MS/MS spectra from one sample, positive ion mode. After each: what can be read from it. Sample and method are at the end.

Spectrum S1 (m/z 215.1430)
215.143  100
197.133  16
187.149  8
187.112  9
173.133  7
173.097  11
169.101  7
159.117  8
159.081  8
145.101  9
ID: The ion is C15H19O+. Estimated probability 1.00. RT = 16.8 min.
Fragment ions: 145.101 = C11H13+ loss of C4H6O; 159.081 = C11H11O+ loss of C4H8; 159.117 = C12H15+ loss of C3H4O; 169.101 = C13H13+ loss of C2H6O; 173.097 = C12H13O+ loss of C3H6; 173.133 = C13H17+ loss of C2H2O; 187.112 = C13H15O+ loss of C2H4; 187.149 = C14H19+ loss of CO; 197.133 = C15H17+ loss of H2O; 215.143 = C15H19O+ (precursor)

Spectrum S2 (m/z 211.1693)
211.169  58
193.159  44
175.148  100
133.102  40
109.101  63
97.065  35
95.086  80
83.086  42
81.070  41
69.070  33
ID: The ion is C13H23O2+. Estimated probability 1.00. RT = 17.0 min.
Fragment ions: 69.070 = C5H9+; 81.070 = C6H9+; 83.086 = C6H11+; 95.086 = C7H11+; 97.065 = C6H9O+; 109.101 = C8H13+; 133.102 = C10H13+ loss of C3H10O2; 175.148 = C13H19+ loss of 2 H2O; 193.159 = C13H21O+ loss of H2O; 211.169 = C13H23O2+ (precursor)

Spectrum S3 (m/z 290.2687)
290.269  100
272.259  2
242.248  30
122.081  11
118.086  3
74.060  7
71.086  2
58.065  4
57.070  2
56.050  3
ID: Likely formula C16H35NO3 ([M+H]+, ion C16H36NO3+). Likely class: Organonitrogen compounds. Estimated probability 0.90. RT = 17.5 min.
Fragment ions: 56.050 = C3H6N+; 57.070 = C4H9+; 58.065 = C3H8N+; 71.086 = C5H11+; 74.060 = C3H8NO+; 118.086 = C5H12NO2+; 122.081 = C4H12NO3+; 242.248 = C15H32NO+ loss of CH4O2; 272.259 = C16H34NO2+ loss of H2O; 290.269 = C16H36NO3+ (precursor)
Ranked candidates for C16H35NO3 [M+H]+: N,N-bis(2-hydroxyethyl)dodecan-1-amine oxide, CCCCCCCCCCCC[N+]([O-])(CCO)CCO: 0.49; other: 0.51

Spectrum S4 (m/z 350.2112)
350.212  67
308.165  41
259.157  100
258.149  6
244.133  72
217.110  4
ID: Likely formula C23H27NO2 ([M+H]+, ion C23H28NO2+). Estimated probability 0.73. RT = 17.6 min.
Fragment ions: 244.133 = C15H18NO2+; 258.149 = C16H20NO2+ loss of C7H8; 259.157 = C16H21NO2+•; 308.165 = C20H22NO2+ loss of C3H6; 350.212 = C23H28NO2+ (precursor)

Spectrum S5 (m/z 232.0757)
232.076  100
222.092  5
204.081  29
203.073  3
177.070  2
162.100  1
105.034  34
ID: The ion is C16H10NO+. This ion alone may not settle the call. Estimated probability 0.93. RT = 17.9 min.
Fragment ions: 105.034 = C7H5O+; 177.070 = C14H9+ loss of C2HNO; 204.081 = C15H10N+ loss of CO; 232.076 = C16H10NO+ (precursor)

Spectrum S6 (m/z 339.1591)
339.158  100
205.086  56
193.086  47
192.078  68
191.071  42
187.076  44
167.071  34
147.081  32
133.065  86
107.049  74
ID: The ion is C21H23O4+. Estimated probability 0.99. RT = 18.0 min.
Fragment ions: 107.049 = C7H7O+; 133.065 = C9H9O+; 147.081 = C10H11O+; 167.071 = C9H11O3+; 187.076 = C12H11O2+; 191.071 = C11H11O3+; 192.078 = C11H12O3+•; 193.086 = C11H13O3+; 205.086 = C12H13O3+; 339.158 = C21H23O4+ (precursor)

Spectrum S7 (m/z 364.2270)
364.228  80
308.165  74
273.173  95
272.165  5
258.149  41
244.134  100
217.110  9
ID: Likely formula C24H29NO2 ([M+H]+, ion C24H30NO2+). Estimated probability 0.76. RT = 18.2 min.
Fragment ions: 244.134 = C15H18NO2+; 258.149 = C16H20NO2+; 272.165 = C17H22NO2+ loss of C7H8; 273.173 = C17H23NO2+•; 308.165 = C20H22NO2+ loss of C4H8; 364.228 = C24H30NO2+ (precursor)

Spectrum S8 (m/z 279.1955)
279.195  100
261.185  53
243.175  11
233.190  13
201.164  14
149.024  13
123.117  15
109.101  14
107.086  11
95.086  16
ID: The ion is C17H27O3+. Estimated probability 0.99. RT = 18.2 min.
Fragment ions: 95.086 = C7H11+; 107.086 = C8H11+; 109.101 = C8H13+; 123.117 = C9H15+; 201.164 = C15H21+ loss of C2H6O3; 233.190 = C16H25O+ loss of CH2O2; 243.175 = C17H23O+ loss of 2 H2O; 261.185 = C17H25O2+ loss of H2O; 279.195 = C17H27O3+ (precursor)

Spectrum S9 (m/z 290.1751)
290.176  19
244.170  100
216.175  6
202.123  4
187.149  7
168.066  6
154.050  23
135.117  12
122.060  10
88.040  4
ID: The ion is C17H24NO3+. Estimated probability 1.00. RT = 18.3 min.
Fragment ions: 88.040 = C3H6NO2+; 122.060 = C7H8NO+; 135.117 = C10H15+; 154.050 = C7H8NO3+; 168.066 = C8H10NO3+; 187.149 = C14H19+; 202.123 = C13H16NO+ loss of C4H8O2; 216.175 = C15H22N+ loss of C2H2O3; 244.170 = C16H22NO+ loss of CH2O2; 290.176 = C17H24NO3+ (precursor)

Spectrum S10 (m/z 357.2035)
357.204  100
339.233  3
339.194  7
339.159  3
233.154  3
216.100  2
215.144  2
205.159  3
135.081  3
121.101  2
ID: Likely formula C20H30O4 ([M+Na]+, ion C20H30NaO4+). Estimated probability 1.00. RT = 18.3 min.
Fragment ions: 121.101 = C9H13+; 135.081 = C9H11O+; 205.159 = C14H21O+; 215.144 = C15H19O+; 233.154 = C15H21O2+; 339.194 = C20H28NaO3+ loss of H2O; 357.204 = C20H30NaO4+ (precursor)

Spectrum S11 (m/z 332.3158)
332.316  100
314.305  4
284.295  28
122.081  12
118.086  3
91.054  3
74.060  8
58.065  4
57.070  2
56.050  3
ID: The ion is C19H42NO3+. Likely class: Organonitrogen compounds. Estimated probability 0.97. RT = 18.6 min.
Fragment ions: 56.050 = C3H6N+; 57.070 = C4H9+; 58.065 = C3H8N+; 74.060 = C3H8NO+; 91.054 = C7H7+; 118.086 = C5H12NO2+; 122.081 = C4H12NO3+; 284.295 = C18H38NO+ loss of CH4O2; 314.305 = C19H40NO2+ loss of H2O; 332.316 = C19H42NO3+ (precursor)

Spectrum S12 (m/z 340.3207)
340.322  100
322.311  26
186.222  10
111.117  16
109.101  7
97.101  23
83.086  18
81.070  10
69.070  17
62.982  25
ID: The ion is C21H42NO2+. Estimated probability 1.00. RT = 18.6 min.
Fragment ions: 69.070 = C5H9+; 81.070 = C6H9+; 83.086 = C6H11+; 97.101 = C7H13+; 109.101 = C8H13+; 111.117 = C8H15+; 186.222 = C12H28N+; 322.311 = C21H40NO+ loss of H2O; 340.322 = C21H42NO2+ (precursor)

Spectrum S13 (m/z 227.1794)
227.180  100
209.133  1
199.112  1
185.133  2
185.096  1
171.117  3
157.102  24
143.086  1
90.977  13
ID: The ion is C17H23+. Estimated probability 0.98. RT = 18.6 min.
Fragment ions: 143.086 = C11H11+ loss of C6H12; 157.102 = C12H13+ loss of C5H10; 171.117 = C13H15+ loss of C4H8; 185.133 = C14H17+ loss of C3H6; 227.180 = C17H23+ (precursor)

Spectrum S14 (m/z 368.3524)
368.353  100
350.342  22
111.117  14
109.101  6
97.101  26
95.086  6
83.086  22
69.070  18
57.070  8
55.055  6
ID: The ion is C23H46NO2+. Likely class: Fatty Acyls. Estimated probability 0.99. RT = 19.0 min.
Fragment ions: 55.055 = C4H7+; 57.070 = C4H9+; 69.070 = C5H9+; 83.086 = C6H11+; 95.086 = C7H11+; 97.101 = C7H13+; 109.101 = C8H13+; 111.117 = C8H15+; 350.342 = C23H44NO+ loss of H2O; 368.353 = C23H46NO2+ (precursor)

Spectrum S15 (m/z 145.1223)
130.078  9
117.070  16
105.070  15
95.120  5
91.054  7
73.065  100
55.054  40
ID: The ion is C8H17O2+. Estimated probability 1.00. RT = 19.0 min.
Fragment ions: 55.054 = C4H7+ loss of C4H10O2; 73.065 = C4H9O+ loss of C4H8O

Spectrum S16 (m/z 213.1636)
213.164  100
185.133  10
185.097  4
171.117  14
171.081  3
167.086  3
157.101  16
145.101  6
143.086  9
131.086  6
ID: The ion is C16H21+. Estimated probability 1.00. RT = 19.1 min.
Fragment ions: 131.086 = C10H11+ loss of C6H10; 143.086 = C11H11+ loss of C5H10; 145.101 = C11H13+ loss of C5H8; 157.101 = C12H13+ loss of C4H8; 171.117 = C13H15+ loss of C3H6; 185.133 = C14H17+ loss of C2H4; 213.164 = C16H21+ (precursor)

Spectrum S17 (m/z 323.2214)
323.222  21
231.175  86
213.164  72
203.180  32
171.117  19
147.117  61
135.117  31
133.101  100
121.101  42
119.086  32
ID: The ion is C19H31O4+. Estimated probability 1.00. RT = 19.1 min.
Fragment ions: 119.086 = C9H11+; 121.101 = C9H13+; 133.101 = C10H13+; 135.117 = C10H15+; 147.117 = C11H15+; 171.117 = C13H15+; 203.180 = C15H23+; 213.164 = C16H21+; 231.175 = C16H23O+ loss of C3H8O3; 323.222 = C19H31O4+ (precursor)

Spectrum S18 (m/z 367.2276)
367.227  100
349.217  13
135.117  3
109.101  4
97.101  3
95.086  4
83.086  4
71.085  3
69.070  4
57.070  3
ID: Best ion formula, uncertain: C24H31O3+. Estimated probability 0.83. RT = 19.5 min.
Fragment ions: 57.070 = C4H9+; 69.070 = C5H9+; 71.085 = C5H11+; 83.086 = C6H11+; 95.086 = C7H11+; 97.101 = C7H13+; 109.101 = C8H13+; 135.117 = C10H15+; 349.217 = C24H29O2+ loss of H2O; 367.227 = C24H31O3+ (precursor)

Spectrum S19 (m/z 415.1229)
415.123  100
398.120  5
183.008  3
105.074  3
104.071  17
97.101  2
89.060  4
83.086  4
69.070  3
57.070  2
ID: Formula only (level 4): C20H19FN4O3S, [M+H]+. RT = 20.5 min.
Fragment ions: 57.070 = C4H9+; 69.070 = C5H9+; 83.086 = C6H11+; 97.101 = C7H13+; 104.071 = C4H10NO2+; 398.120 = C20H19FN4O2S+•; 415.123 = C20H20FN4O3S+ (precursor)

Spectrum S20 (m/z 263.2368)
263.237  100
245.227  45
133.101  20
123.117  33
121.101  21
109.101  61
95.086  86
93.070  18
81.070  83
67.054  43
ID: The ion is C18H31O+. Likely class: Fatty Acyls. Estimated probability 1.00. RT = 20.9 min.
Fragment ions: 67.054 = C5H7+; 81.070 = C6H9+; 93.070 = C7H9+; 95.086 = C7H11+; 109.101 = C8H13+; 121.101 = C9H13+; 123.117 = C9H15+; 133.101 = C10H13+; 245.227 = C18H29+ loss of H2O; 263.237 = C18H31O+ (precursor)

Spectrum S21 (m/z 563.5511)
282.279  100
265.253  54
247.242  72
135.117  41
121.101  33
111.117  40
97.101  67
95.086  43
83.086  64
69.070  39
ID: The ion is C36H71N2O2+. Likely class: Fatty Acyls. Estimated probability 1.00. RT = 21.5 min.
Fragment ions: 69.070 = C5H9+; 83.086 = C6H11+; 95.086 = C7H11+; 97.101 = C7H13+; 111.117 = C8H15+; 121.101 = C9H13+; 135.117 = C10H15+; 247.242 = C18H31+; 265.253 = C18H33O+; 282.279 = C18H36NO+

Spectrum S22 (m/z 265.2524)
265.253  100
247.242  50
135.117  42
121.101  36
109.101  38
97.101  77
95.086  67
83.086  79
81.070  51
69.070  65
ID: The ion is C18H33O+. Likely class: Fatty Acyls. Estimated probability 1.00. RT = 21.5 min.
Fragment ions: 69.070 = C5H9+; 81.070 = C6H9+; 83.086 = C6H11+; 95.086 = C7H11+; 97.101 = C7H13+; 109.101 = C8H13+; 121.101 = C9H13+; 135.117 = C10H15+; 247.242 = C18H31+ loss of H2O; 265.253 = C18H33O+ (precursor)

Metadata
Acquired on: Q Exactive HF
Study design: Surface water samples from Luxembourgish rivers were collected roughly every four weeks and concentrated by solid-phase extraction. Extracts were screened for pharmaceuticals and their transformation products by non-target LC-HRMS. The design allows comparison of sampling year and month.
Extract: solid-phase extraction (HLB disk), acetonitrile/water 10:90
Setting: river, Luxembourg monitoring
Material: river surface water
Method: LC-HRMS Q Exactive HF, positive mode
Data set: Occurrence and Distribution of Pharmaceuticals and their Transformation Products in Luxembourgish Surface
